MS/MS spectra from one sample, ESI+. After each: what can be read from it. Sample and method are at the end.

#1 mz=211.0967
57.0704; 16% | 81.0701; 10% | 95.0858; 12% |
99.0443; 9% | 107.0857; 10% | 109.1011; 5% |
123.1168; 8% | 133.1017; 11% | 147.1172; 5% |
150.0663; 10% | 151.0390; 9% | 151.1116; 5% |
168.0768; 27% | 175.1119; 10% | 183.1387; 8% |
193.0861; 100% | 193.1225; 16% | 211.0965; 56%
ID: Likely formula C11H14O4 ([M+H]+, ion C11H15O4+). RT = 180 s.
Peak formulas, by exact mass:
- 57.0704 C4H9+
- 81.0701 C6H9+
- 95.0858 C7H11+
- 99.0443 C5H7O2+
- 107.0857 C8H11+
- 109.1011 C8H13+
- 123.1168 C9H15+ loss of C2O4
- 133.1017 C10H13+ loss of CH2O4
- 151.0390 C8H7O3+ loss of C3H8O
- 193.0861 C11H13O3+ loss of H2O
- 211.0965 precursor

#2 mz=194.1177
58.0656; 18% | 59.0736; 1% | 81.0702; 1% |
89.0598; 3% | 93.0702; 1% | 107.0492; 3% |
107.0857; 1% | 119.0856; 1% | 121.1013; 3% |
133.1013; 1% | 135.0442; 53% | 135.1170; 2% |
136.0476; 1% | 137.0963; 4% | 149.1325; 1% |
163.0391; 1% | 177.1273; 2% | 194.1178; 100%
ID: The ion is C11H16NO2+. RT = 172 s.
Ranked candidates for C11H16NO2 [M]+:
- 30% (4-carboxyphenyl)methyl-trimethylazanium, C[N+](C)(C)Cc1ccc(C(=O)O)cc1
- 70% something else
Peak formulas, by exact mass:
- 58.0656 C3H8N+
- 107.0492 C7H7O+ loss of C4H9NO
- 121.1013 C9H13+ loss of C2H3NO2
- 135.0442 C8H7O2+ loss of C3H9N
- 137.0963 C9H13O+ loss of C2H3NO
- 194.1178 precursor

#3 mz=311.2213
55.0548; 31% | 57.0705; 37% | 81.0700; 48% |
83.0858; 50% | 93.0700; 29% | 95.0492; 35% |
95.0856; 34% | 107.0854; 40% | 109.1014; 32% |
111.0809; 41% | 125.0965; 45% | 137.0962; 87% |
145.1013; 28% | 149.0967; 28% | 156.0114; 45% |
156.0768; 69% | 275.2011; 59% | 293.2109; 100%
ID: The ion is C18H31O4+. RT = 183 s.
Peak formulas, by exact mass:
- 55.0548 C4H7+
- 57.0705 C4H9+
- 81.0700 C6H9+
- 83.0858 C6H11+
- 93.0700 C7H9+
- 95.0492 C6H7O+
- 95.0856 C7H11+
- 107.0854 C8H11+
- 109.1014 C8H13+
- 111.0809 C7H11O+
- 125.0965 C8H13O+
- 137.0962 C9H13O+
- 145.1013 C11H13+
- 149.0967 C10H13O+
- 275.2011 C18H27O2+ loss of 2 H2O
- 293.2109 C18H29O3+ loss of H2O

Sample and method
Source given for the study: environmental samples
MS platform: Q Exactive
Preparation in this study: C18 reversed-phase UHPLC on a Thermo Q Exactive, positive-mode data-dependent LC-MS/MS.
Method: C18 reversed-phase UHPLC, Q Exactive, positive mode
Dataset: EMP 500 Metabolomics
